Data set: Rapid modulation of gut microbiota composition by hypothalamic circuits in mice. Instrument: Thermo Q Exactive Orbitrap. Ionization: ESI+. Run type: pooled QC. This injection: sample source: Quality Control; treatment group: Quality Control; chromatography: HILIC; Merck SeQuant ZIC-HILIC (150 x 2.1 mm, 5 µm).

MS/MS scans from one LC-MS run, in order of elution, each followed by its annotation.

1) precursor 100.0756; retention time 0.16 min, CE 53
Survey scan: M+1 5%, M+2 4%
56.0498 60 C3H6N+
58.0657 87 C3H8N+
61.0400 758
70.0657 67 C4H8N+
72.0445 355 C3H6NO+
74.0965 54
86.0599 45 C4H8NO+
87.0679 999
-> The ion is C5H10NO+.

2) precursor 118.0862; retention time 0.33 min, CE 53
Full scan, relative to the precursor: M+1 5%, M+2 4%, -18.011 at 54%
52.0186 999 C3H2N+
74.0602 359 C3H8NO+
79.0290 655
85.0858 214
87.1070 162
92.0034 222
-> The ion is C5H12NO2+.

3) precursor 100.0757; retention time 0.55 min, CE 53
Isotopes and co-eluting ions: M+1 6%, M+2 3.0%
58.0653 106 C3H8N+
61.0400 770
64.9764 34
70.0654 69 C4H8N+
72.0444 324 C3H6NO+
74.0966 55
75.0159 41
87.0680 999
92.0029 54
-> The ion is C5H10NO+.

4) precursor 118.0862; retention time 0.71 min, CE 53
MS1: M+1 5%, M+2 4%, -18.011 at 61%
52.0186 999 C3H2N+
56.0499 281 C3H6N+
58.0654 204 C3H8N+
74.0599 243 C3H8NO+
79.0290 611
84.8939 229
94.1062 191
103.0546 240
-> The ion is C5H12NO2+.

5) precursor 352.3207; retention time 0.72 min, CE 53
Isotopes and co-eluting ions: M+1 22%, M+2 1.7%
67.0543 388 C5H7+
72.0809 999 C4H10N+
90.0914 227 C4H12NO+
92.0036 725
-> Ion C22H42NO2+, likely [M+H]+ of C22H41NO2; structure open.
Candidates for C22H41NO2 [M+H]+, with the chance of each: 2-(dimethylamino)ethyl (9Z,12Z)-octadeca-9,12-dienoate, CCCCCC=CCC=CCCCCCCCC(=O)OCCN(C)C (0.11) | other (0.89)

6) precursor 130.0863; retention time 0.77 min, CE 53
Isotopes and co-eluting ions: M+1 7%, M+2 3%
57.0702 92 C4H9+
71.0129 745 C3H3O2+
74.0965 97 C4H12N+
84.0809 62 C5H10N+
85.0399 80
88.0394 999 C3H6NO2+
-> Ion C6H12NO2+, likely [M+H]+ of C6H11NO2; structure open.
Candidates for C6H11NO2 [M+H]+, with the chance of each: CC(C)NC(=O)C=CO (in silico) (0.09) | 3-propoxyprop-2-enamide, CCCOC=CC(N)=O (0.03) | 3-hydroxy-N-propylprop-2-enamide, CCCNC(=O)C=CO (0.03) | other (0.85)

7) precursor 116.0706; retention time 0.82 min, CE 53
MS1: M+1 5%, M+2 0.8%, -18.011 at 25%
70.0653 873 C4H8N+
71.0129 999 C3H3O2+
88.0394 949 C3H6NO2+
92.0037 68
116.0709 288 precursor
-> Ion C5H10NO2+, likely [M+H]+ of C5H9NO2; structure open.

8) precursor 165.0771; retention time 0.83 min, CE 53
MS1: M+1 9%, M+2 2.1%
54.0343 20 C3H4N+
55.0296 21 C2H3N2+
67.0292 18 C3H3N2+
69.0447 72 C3H5N2+
77.0912 19
81.0448 56 C4H5N2+
96.0558 20 C4H6N3+
108.0557 67 C5H6N3+
124.0504 105 C5H6N3O+
126.0669 28 C5H8N3O+
139.9094 17
147.0650 20
165.0773 999 precursor
-> The ion is C7H9N4O+. Likely class: Imidazopyrimidines.

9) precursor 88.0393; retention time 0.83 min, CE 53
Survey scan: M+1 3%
70.0652 122
71.0129 999 C3H3O2+
88.0393 281 precursor
-> The ion is C3H6NO2+.

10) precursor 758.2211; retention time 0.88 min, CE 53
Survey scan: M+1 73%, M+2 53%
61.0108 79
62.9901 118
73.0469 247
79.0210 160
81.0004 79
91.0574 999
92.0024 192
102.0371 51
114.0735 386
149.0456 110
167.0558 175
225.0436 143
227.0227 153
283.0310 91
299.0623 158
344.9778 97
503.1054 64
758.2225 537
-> No confident match or formula.

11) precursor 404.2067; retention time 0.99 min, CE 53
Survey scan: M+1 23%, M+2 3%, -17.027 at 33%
53.0390 120 C4H5+
55.0546 108 C4H7+
69.0338 202 C4H5O+
79.0543 172 C6H7+
83.0491 104 C5H7O+
91.0543 417 C7H7+
92.0574 142
93.0700 371 C7H9+
94.0734 199
95.0492 369 C6H7O+
96.0527 125
105.0449 109
105.0700 999 C8H9+
106.0732 469
121.0649 308 C8H9O+
122.0681 168
268.1269 117
388.1840 610
-> Ion C22H30NO6+, likely [M+NH4]+ of C22H26O6; structure open.
Candidates for C22H26O6 [M+NH4]+, with the chance of each: Cc1ccc(C2OC3COC(c4ccc(C)cc4)OC3C(C(O)CO)O2)cc1 (0.32) | CC1(c2ccccc2)OC2COC(C)(c3ccccc3)OC2C(C(O)CO)O1 (0.06) | Cc1ccccc1C1OC2COC(c3ccccc3C)OC2C(C(O)CO)O1 (0.05) | Cc1ccc(C2OCC(C(O)C(O)C3COC(c4ccc(C)cc4)O3)O2)cc1 (0.04) | Cc1ccc(C2OCC(C3OC(c4ccc(C)cc4)OC3C(O)CO)O2)cc1 (0.04) | other (0.49)

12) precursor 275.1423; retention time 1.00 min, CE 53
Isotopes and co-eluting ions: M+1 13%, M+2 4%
55.0546 92 C4H7+
58.0655 483 C3H8N+
58.9954 247 C2H3S+
61.0109 67 C2H5S+
65.0388 226 C5H5+
67.0418 36
68.0496 55 C4H6N+
73.0108 38
82.0653 130 C5H8N+
83.0729 40
86.0965 249 C5H12N+
92.0040 37
99.0264 999 C5H7S+
104.0167 33
116.0532 187 C5H10NS+
172.0793 83 C8H14NOS+
229.1382 44
275.1424 987 precursor
-> Ion C12H23N2O3S+, likely [M+H]+ of C12H22N2O3S; structure open. Likely class: Carboxylic acids and derivatives.
Candidates for C12H22N2O3S [M+H]+, with the chance of each: CCC(C)C(NC(=O)C1CSC(C)(C)N1)C(=O)O (in silico) (0.12) | CC(C)CC(NC(=O)C1CSC(C)(C)N1)C(=O)O (in silico) (0.06) | other (0.82)

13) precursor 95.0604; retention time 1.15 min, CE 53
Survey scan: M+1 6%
54.0343 999 C3H4N+
-> The ion is C5H7N2+.

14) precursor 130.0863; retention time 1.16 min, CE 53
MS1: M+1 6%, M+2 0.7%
57.0702 76 C4H9+
70.0289 36
70.0653 221 C4H8N+
71.0129 814 C3H3O2+
74.0965 68 C4H12N+
84.0809 42 C5H10N+
85.0398 126
88.0394 999 C3H6NO2+
130.0863 51 precursor
-> The ion is C6H12NO2+.

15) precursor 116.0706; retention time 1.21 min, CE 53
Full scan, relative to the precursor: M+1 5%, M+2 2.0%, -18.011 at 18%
70.0653 470 C4H8N+
71.0129 980 C3H3O2+
88.0394 999 C3H6NO2+
92.0038 149
116.0711 202 precursor
-> Ion C5H10NO2+, likely [M+H]+ of C5H9NO2; structure open.

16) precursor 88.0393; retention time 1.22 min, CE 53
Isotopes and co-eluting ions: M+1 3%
70.0289 62 C3H4NO+
70.0653 150
71.0129 999 C3H3O2+
88.0395 327 precursor
-> The ion is C3H6NO2+.

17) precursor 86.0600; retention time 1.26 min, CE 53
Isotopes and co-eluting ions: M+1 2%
57.0307 28
57.0879 26
58.0655 265 C3H8N+
86.0601 999 precursor
-> The ion is C4H8NO+.
Candidates for C4H7NO [M+H]+, with the chance of each: 1,3-dimethylaziridin-2-one, CC1C(=O)N1C (0.20) | 3-ethylaziridin-2-one, CCC1NC1=O (0.05) | 3,3-dimethylaziridin-2-one, CC1(C)NC1=O (0.03) | other (0.72)

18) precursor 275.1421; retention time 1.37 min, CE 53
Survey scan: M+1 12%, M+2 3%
55.0545 67 C4H7+
58.0655 445 C3H8N+
58.9953 237 C2H3S+
65.0388 190 C5H5+
68.0496 49 C4H6N+
82.0651 111 C5H8N+
83.0729 42
86.0964 191 C5H12N+
92.0020 51
99.0264 999 C5H7S+
116.0163 32
116.0530 150 C5H10NS+
172.0795 82 C8H14NOS+
229.1360 42
275.1426 850 precursor
-> Ion C12H23N2O3S+, likely [M+H]+ of C12H22N2O3S; structure open. Likely class: Carboxylic acids and derivatives.
Candidates for C12H22N2O3S [M+H]+, with the chance of each: CCC(C)C(NC(=O)C1CSC(C)(C)N1)C(=O)O (in silico) (0.12) | CC(C)CC(NC(=O)C1CSC(C)(C)N1)C(=O)O (in silico) (0.06) | other (0.82)

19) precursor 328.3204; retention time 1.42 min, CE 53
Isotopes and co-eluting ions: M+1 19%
55.0545 100 C4H7+
56.0868 47
57.0702 121 C4H9+
58.0656 119 C3H8N+
67.0545 93 C5H7+
69.0700 86 C5H9+
70.0652 203 C4H8N+
72.0809 974 C4H10N+
79.0545 54 C6H7+
90.0914 205 C4H12NO+
92.0027 79
93.9014 57
95.0858 136 C7H11+
112.1122 404 C7H14N+
126.1280 169 C8H16N+
134.9508 50
283.2639 247 C18H35O2+
328.3213 999 precursor
-> Ion C20H42NO2+, likely [M+H]+ of C20H41NO2; structure open. Likely class: Fatty Acyls.
Candidates for C20H41NO2 [M+H]+, with the chance of each: 2-(dimethylamino)ethyl hexadecanoate, CCCCCCCCCCCCCCCC(=O)OCCN(C)C (0.16) | 1-(dimethylamino)ethyl hexadecanoate, CCCCCCCCCCCCCCCC(=O)OC(C)N(C)C (0.09) | other (0.75)

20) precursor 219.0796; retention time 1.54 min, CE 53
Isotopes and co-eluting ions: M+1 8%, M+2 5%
58.0655 999 C3H8N+
58.9954 613 C2H3S+
59.0689 548
59.9987 181
65.0388 135 C5H5+
66.0422 134
73.0108 104 C3H5S+
82.0651 99 C5H8N+
92.0032 89
99.0264 646 C5H7S+
100.0300 828
116.0166 144 C4H6NOS+
116.0530 101 C5H10NS+
116.0709 110 C5H10NO2+
117.0203 117
117.0568 162 C8H7N+•
117.0742 155 C6H13S+
203.0566 87
-> Ion C8H15N2O3S+, likely [M+H]+ of C8H14N2O3S; structure open. Likely class: Carboxylic acids and derivatives.
Candidates for C8H14N2O3S [M+H]+, with the chance of each: CC1(C)NC(C(=O)NCC(=O)O)CS1 (in silico) (0.12) | CCC1NC(C(=O)NCC(=O)O)CS1 (in silico) (0.05) | other (0.83)

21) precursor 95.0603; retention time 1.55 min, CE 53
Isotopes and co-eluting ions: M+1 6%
54.0343 999 C3H4N+
55.0420 31
-> The ion is C5H7N2+.

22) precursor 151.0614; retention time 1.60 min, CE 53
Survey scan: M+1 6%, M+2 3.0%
55.0294 53 C2H3N2+
67.0292 28 C3H3N2+
69.0449 18 C3H5N2+
79.0293 21 C4H3N2+
81.0446 16 C4H5N2+
82.0400 42 C3H4N3+
92.0020 14
93.9646 12
94.0401 57 C4H4N3+
106.0401 28 C5H4N3+
108.0561 24 C5H6N3+
110.0350 107 C4H4N3O+
114.0076 9
124.0507 39 C5H6N3O+
126.0662 16
128.0455 12
133.0508 80 C6H5N4+
151.0616 999 precursor
-> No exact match. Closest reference: Hypoxanthine, O=c1[nH]cnc2[nH]cnc12 ([M+H]+ 137.0458), shifted by +14.0157 (+CH2). 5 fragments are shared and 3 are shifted. Likely C6H6N4O, observed as [M+H]+. Treat the relationship as a lead only.

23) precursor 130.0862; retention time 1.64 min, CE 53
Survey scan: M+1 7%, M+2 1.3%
57.0702 100 C4H9+
70.0289 34
70.0653 67 C4H8N+
71.0129 832 C3H3O2+
74.0966 83 C4H12N+
84.0809 85 C5H10N+
88.0394 999 C3H6NO2+
130.0865 48 precursor
-> The ion is C6H12NO2+.

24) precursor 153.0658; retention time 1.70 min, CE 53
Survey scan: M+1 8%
53.0027 41 C3HO+
53.0389 165 C4H5+
65.0390 36
67.0180 62 C4H3O+
75.0626 35
80.0496 218 C5H6N+
84.0444 60 C4H6NO+
85.8863 38
92.0035 50
92.0495 999 C6H6N+
95.0130 94 C5H3O2+
96.0441 47
108.0444 259 C6H6NO+
109.8797 40
110.0604 114
112.0508 70
126.0551 91
153.0660 913 precursor
-> [M+H]+ of C7H8N2O2; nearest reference Cn1ccc(=O)c(C(=N)O)c1, or a close isomer. Belongs to Pyridines and derivatives.

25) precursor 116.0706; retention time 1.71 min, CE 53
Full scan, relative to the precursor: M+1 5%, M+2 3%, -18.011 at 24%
70.0290 50 C3H4NO+
70.0653 807 C4H8N+
71.0129 999 C3H3O2+
88.0394 807 C3H6NO2+
92.0031 283
116.0711 220 precursor
-> Ion C5H10NO2+, likely [M+H]+ of C5H9NO2; structure open.

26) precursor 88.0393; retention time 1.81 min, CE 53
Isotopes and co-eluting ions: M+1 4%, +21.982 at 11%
53.9768 35
70.0652 203
71.0129 999 C3H3O2+
88.0393 267 precursor
-> The ion is C3H6NO2+.

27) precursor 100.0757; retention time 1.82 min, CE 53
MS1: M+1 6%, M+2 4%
58.0655 69 C3H8N+
60.0446 51 C2H6NO+
61.0400 719
72.0445 334 C3H6NO+
87.0680 999
-> The ion is C5H10NO+.

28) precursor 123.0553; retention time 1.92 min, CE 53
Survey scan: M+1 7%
53.0390 49 C4H5+
78.0339 24 C5H4N+
80.0496 505 C5H6N+
96.0445 175 C5H6NO+
123.0554 999 precursor
-> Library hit: Nicotinamide; C6H6N2O; [M+H]+; c1ccc(C(N)=O)cn1. (Organoheterocyclic compounds > Pyridines and derivatives)

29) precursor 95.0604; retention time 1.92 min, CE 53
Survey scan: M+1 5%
54.0343 999 C3H4N+
-> The ion is C5H7N2+.
